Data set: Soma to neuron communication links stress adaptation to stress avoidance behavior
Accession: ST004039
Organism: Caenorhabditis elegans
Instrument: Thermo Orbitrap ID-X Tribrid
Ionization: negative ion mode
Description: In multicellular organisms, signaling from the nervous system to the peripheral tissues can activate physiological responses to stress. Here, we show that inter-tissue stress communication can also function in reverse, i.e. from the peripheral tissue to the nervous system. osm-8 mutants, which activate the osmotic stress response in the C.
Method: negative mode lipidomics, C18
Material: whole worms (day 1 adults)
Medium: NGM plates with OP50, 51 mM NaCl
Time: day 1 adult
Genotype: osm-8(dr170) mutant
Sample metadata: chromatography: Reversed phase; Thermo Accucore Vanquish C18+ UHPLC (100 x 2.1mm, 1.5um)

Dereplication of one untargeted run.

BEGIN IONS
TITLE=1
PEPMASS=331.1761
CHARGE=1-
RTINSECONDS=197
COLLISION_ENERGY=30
59.0138 999 C2H3O2-
87.0086 157 C3H3O3-
271.1194 191 C13H19O6- loss of C3H8O
331.1779 146 C16H27O7- (precursor)
END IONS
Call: Ion formula C16H27O7-; adduct and structure open. Estimated probability 0.98.

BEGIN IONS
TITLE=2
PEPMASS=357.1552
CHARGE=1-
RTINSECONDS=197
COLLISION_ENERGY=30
59.0138 999 C2H3O2-
87.0085 164 C3H3O3-
143.0719 219 C7H11O3-
END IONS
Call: Ion formula C17H25O8-; adduct and structure open. Estimated probability 0.96.

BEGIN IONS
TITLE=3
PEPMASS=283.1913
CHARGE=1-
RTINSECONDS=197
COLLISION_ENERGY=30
59.0134 403 C2H3O2-
83.0498 446 C5H7O-
99.0449 624 C5H7O2-
239.1658 429 C14H23O3- loss of C2H4O
283.1910 999 C16H27O4- (precursor)
END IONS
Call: Ion formula C16H27O4-; adduct and structure open. Estimated probability 0.95.

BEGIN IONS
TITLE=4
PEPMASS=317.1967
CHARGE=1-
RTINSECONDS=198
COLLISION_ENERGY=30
57.0345 355 C3H5O-
59.0137 999 C2H3O2-
87.0090 478 C3H3O3-
88.8910 168
99.0454 620 C5H7O2-
113.0612 393 C6H9O2-
235.9737 238
257.1412 178
317.2004 302 C16H29O6- (precursor)
END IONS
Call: Ion formula C16H29O6-; adduct and structure open. Estimated probability 0.98.

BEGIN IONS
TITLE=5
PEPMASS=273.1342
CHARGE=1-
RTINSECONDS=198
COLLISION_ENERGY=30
57.0344 328 C3H5O-
59.0138 836 C2H3O2-
73.0296 214 C3H5O2-
84.0191 181
87.0090 593 C3H3O3-
125.0959 198
169.0864 272 C9H13O3-
213.0778 813
255.1250 188
273.1358 999 C13H21O6- (precursor)
END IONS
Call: Ion formula C13H21O6-; adduct and structure open. Estimated probability 1.00.

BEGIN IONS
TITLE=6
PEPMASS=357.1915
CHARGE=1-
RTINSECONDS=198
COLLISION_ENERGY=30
59.0138 999 C2H3O2-
87.0088 283 C3H3O3-
113.0611 145 C6H9O2-
357.1889 254 C18H29O7- (precursor)
END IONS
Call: Ion formula C18H29O7-; adduct and structure open. Estimated probability 0.99.

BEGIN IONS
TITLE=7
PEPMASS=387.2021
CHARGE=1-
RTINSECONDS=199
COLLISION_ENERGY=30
59.0137 999 C2H3O2-
87.0092 262 C3H3O3-
99.0457 204 C5H7O2-
118.0837 220
387.2031 520 C19H31O8- (precursor)
END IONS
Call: Ion formula C19H31O8-; adduct and structure open. Estimated probability 0.99.

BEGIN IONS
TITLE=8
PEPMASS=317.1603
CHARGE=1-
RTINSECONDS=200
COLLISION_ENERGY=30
59.0138 999 C2H3O2-
73.0296 150 C3H5O2-
87.0089 347 C3H3O3-
99.0453 586 C5H7O2-
113.0612 298 C6H9O2-
182.9886 183
204.9759 163
259.1176 194
317.1613 289 C15H25O7- (precursor)
END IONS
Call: Tentative composition C15H25O7-. Estimated probability 0.84.

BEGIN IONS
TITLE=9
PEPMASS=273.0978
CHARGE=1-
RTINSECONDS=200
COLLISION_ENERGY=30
57.0348 217 C3H5O-
59.0137 890 C2H3O2-
87.0089 643 C3H3O3-
97.0597 186
113.0608 216 C6H9O2-
127.0400 245 C6H7O3-
169.0871 193 C9H13O3-
213.0771 999 C10H13O5- loss of C2H4O2
255.1264 196
273.0988 656 C12H17O7- (precursor)
END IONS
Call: Ion formula C12H17O7-; adduct and structure open. Estimated probability 0.99.

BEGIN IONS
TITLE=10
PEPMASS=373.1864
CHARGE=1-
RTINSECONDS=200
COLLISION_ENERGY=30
59.0138 999 C2H3O2-
87.0090 321 C3H3O3-
94.8891 167
313.1623 173
357.0138 157
END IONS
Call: Ion formula C18H29O8-; adduct and structure open. Estimated probability 0.95.

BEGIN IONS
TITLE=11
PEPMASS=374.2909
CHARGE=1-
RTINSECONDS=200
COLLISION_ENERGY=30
59.0139 999 C2H3O2-
70.9720 236
197.1474 288
314.2679 432
END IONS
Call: Ion formula C20H40NO5-; adduct and structure open. Estimated probability 0.94.

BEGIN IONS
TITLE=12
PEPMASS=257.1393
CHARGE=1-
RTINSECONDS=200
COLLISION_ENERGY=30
57.0344 366 C3H5O-
68.9606 276
87.0089 684 C3H3O3-
137.0610 350 C8H9O2-
153.0922 492 C9H13O2-
155.0721 341 C8H11O3-
257.1397 999 C13H21O5- (precursor)
END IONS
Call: Ion formula C13H21O5-; adduct and structure open. Estimated probability 0.97.

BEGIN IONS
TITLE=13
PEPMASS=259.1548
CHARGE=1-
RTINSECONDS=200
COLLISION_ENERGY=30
57.0347 168 C3H5O-
59.0138 708 C2H3O2-
62.9852 127
87.0085 999 C3H3O3-
99.0448 138 C5H7O2-
111.0815 183 C7H11O-
142.8811 147
244.8207 129
259.1560 483 C13H23O5- (precursor)
END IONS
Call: Ion formula C13H23O5-; adduct and structure open. Estimated probability 1.00.

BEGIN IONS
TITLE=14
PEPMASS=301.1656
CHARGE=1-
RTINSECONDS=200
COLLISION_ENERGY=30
59.0139 999 C2H3O2-
87.0449 181 C4H7O2-
127.0404 197 C6H7O3-
301.1653 513 C15H25O6- (precursor)
END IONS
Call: Ion formula C15H25O6-; adduct and structure open. Estimated probability 0.94.

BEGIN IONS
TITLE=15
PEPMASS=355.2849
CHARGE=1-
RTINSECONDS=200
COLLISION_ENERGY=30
59.0139 999 C2H3O2-
87.0089 579 C3H3O3-
93.1267 315
130.0690 379
237.0966 316
355.2864 905 C21H39O4- (precursor)
END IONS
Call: Ion formula C21H39O4-; adduct and structure open. Estimated probability 0.98.

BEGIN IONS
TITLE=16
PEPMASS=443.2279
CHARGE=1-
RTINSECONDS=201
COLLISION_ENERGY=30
59.0138 999 C2H3O2-
113.0612 216 C6H9O2-
218.0141 222
239.8412 210
END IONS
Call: Ion formula C22H35O9-; adduct and structure open. This ion alone may not settle the call. Estimated probability 0.91.

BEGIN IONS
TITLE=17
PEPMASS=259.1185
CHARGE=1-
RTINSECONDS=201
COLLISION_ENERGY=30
50.9509 158
59.0139 560 C2H3O2-
87.0089 891 C3H3O3-
99.0449 243 C5H7O2-
113.0610 196 C6H9O2-
141.9715 144
143.0354 150 C6H7O4-
143.0711 222 C7H11O3-
245.2404 153
259.1195 999 C12H19O6- (precursor)
END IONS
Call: Ion formula C12H19O6-; adduct and structure open. Estimated probability 1.00.

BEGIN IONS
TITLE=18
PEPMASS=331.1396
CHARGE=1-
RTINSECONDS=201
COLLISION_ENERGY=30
59.0138 999 C2H3O2-
87.0086 127 C3H3O3-
271.1197 194
285.8148 80
322.9592 82
END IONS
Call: Ion formula C15H23O8-; adduct and structure open. Estimated probability 0.99.

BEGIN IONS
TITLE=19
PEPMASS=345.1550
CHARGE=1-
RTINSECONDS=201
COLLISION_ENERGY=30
57.0348 125 C3H5O-
57.9345 139
59.0138 999 C2H3O2-
87.0090 353 C3H3O3-
345.1530 193 C16H25O8- (precursor)
END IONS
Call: Ion formula C16H25O8-; adduct and structure open. Estimated probability 0.92.

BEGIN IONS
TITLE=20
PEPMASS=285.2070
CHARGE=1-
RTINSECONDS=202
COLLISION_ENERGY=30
59.0139 458 C2H3O2-
87.0087 201 C3H3O3-
222.0034 183
285.2073 999 C16H29O4- (precursor)
END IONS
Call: Ion formula C16H29O4-; adduct and structure open. Estimated probability 0.94.

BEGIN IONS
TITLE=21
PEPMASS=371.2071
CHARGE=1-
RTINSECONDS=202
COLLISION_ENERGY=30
59.0139 999 C2H3O2-
60.9181 198
205.9889 243
END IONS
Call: Ion formula C19H31O7-; adduct and structure open. Estimated probability 0.94.

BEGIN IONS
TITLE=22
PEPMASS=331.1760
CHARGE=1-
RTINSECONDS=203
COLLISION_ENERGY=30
59.0138 999 C2H3O2-
87.0089 105 C3H3O3-
113.0608 79 C6H9O2-
147.8696 64
271.1198 171
331.1751 109 C16H27O7- (precursor)
END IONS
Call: Ion formula C16H27O7-; adduct and structure open. Estimated probability 0.98.

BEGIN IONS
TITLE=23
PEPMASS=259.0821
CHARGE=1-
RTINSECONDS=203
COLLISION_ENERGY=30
57.0346 346 C3H5O-
59.0139 605 C2H3O2-
87.0084 999 C3H3O3-
99.0453 384 C5H7O2-
143.0718 260 C7H11O3-
END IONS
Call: Ion formula C11H15O7-; adduct and structure open. Estimated probability 0.99.

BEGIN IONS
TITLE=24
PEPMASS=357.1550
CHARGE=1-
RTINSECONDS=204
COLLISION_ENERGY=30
59.0139 999 C2H3O2-
87.0085 539 C3H3O3-
143.0718 550 C7H11O3-
194.7719 262
END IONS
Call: Ion formula C17H25O8-; adduct and structure open. Estimated probability 0.92.

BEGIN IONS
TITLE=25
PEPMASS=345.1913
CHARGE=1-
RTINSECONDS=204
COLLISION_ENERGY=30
57.0346 220 C3H5O-
59.0138 999 C2H3O2-
87.0087 386 C3H3O3-
99.0454 201 C5H7O2-
107.9303 152
END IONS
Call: Ion formula C17H29O7-; adduct and structure open. Estimated probability 0.90.

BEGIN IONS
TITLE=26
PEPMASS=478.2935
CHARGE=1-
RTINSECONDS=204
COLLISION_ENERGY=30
196.0378 92 C5H11NO5P-
281.2486 999 C18H33O2-
282.2516 28
478.2945 154 C23H45NO7P- (precursor)
END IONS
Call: [M-H]- of LPE 18:1, C23H46NO7P (rule-based lipid annotation). The chain is known only by its carbons and double bonds.

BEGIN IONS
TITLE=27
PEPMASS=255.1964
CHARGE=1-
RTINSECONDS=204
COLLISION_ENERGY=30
87.0082 59 C3H3O3-
105.1246 52
139.0767 57 C8H11O2-
255.1964 999 C15H27O3- (precursor)
END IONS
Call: Ion formula C15H27O3-; adduct and structure open. Estimated probability 0.96.

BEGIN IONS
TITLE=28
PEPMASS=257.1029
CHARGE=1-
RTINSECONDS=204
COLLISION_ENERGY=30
57.0348 466 C3H5O-
59.0140 471 C2H3O2-
64.9368 432
87.0090 999 C3H3O3-
137.0614 455 C8H9O2-
153.0920 707 C9H13O2-
242.0765 342
257.1035 988 C12H17O6- (precursor)
END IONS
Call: Ion formula C12H17O6-; adduct and structure open. Estimated probability 0.99.

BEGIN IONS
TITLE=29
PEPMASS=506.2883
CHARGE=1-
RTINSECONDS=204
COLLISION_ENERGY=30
59.0135 40
61.9884 69
107.0106 36
140.0121 48 C2H7NO4P-
196.0397 53
225.0089 97
281.2486 999 C18H33O2-
282.2532 59
284.9756 175
362.6605 39
END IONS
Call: C24H45NO8P-; most likely C24H46NO8P as [M-H]-. No structure assigned. Likely class: Glycerophospholipids. Estimated probability 0.94.
Structure candidates for C24H46NO8P [M-H]-, most likely first: CCCCCCCCC=CCCCCCCCC(=O)OCC(COP(=O)(O)OCCN)OC=O (in silico), p=0.15 | CCCCCCCCC=CCCCCCCCC(=O)OC(COC=O)COP(=O)(O)OCCN (in silico), p=0.08 | not listed, p=0.77

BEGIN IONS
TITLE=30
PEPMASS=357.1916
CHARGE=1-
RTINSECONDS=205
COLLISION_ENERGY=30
59.0139 999 C2H3O2-
87.0087 436 C3H3O3-
126.9276 331
143.0727 370
END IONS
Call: Ion formula C18H29O7-; adduct and structure open. Estimated probability 0.91.

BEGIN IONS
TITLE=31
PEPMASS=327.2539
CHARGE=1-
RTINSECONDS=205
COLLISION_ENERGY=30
59.0139 384 C2H3O2-
66.0687 126
96.0875 137
118.0994 153
309.2430 263 C19H33O3- loss of H2O
327.2551 999 C19H35O4- (precursor)
END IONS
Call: Ion formula C19H35O4-; adduct and structure open. Estimated probability 0.99.

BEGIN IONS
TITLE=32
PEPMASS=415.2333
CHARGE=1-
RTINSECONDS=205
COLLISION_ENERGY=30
57.0348 139 C3H5O-
59.0139 999 C2H3O2-
60.0272 142
87.0087 223 C3H3O3-
262.2942 164
367.7361 141
END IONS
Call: Ion formula C21H35O8-; adduct and structure open. Estimated probability 0.99.

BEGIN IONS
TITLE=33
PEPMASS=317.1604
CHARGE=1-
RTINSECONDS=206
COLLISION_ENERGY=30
56.9139 130
57.0344 198 C3H5O-
59.0138 999 C2H3O2-
87.0088 284 C3H3O3-
99.0452 525 C5H7O2-
101.0252 205 C4H5O3-
160.1569 138
317.1614 217 C15H25O7- (precursor)
END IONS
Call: Ion formula C15H25O7-; adduct and structure open. Estimated probability 0.94.

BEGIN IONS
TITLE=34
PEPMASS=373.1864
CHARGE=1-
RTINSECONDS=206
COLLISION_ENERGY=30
59.0137 999 C2H3O2-
87.0088 272 C3H3O3-
131.0296 127
312.3597 160
313.2419 130
END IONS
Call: Ion formula C18H29O8-; adduct and structure open. Estimated probability 0.92.

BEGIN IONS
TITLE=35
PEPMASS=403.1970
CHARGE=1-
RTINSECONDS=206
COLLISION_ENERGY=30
59.0137 999 C2H3O2-
65.0283 225
97.0660 232 C6H9O-
113.0607 302 C6H9O2-
125.8277 181
373.9676 178
END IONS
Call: Ion formula C19H31O9-; adduct and structure open. Estimated probability 0.99.

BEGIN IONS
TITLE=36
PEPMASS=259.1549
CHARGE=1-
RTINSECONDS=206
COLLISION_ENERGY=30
59.0137 645 C2H3O2-
87.0087 999 C3H3O3-
143.0721 178 C7H11O3-
259.1556 522 C13H23O5- (precursor)
END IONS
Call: Ion formula C13H23O5-; adduct and structure open. Estimated probability 1.00.

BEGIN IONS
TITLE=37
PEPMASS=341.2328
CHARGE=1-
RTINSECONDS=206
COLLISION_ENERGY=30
59.0138 699 C2H3O2-
87.0087 486 C3H3O3-
132.0770 407
314.8181 376
341.2319 999 C19H33O5- (precursor)
END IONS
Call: Ion formula C19H33O5-; adduct and structure open. Estimated probability 0.94.

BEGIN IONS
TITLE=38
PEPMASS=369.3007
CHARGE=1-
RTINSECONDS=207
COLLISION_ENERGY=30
59.0139 144 C2H3O2-
87.0090 109 C3H3O3-
351.2904 127 C22H39O3- loss of H2O
369.3025 999 C22H41O4- (precursor)
END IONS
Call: C22H41O4-; most likely C22H42O4 as [M-H]-. No structure assigned. Estimated probability 0.95.
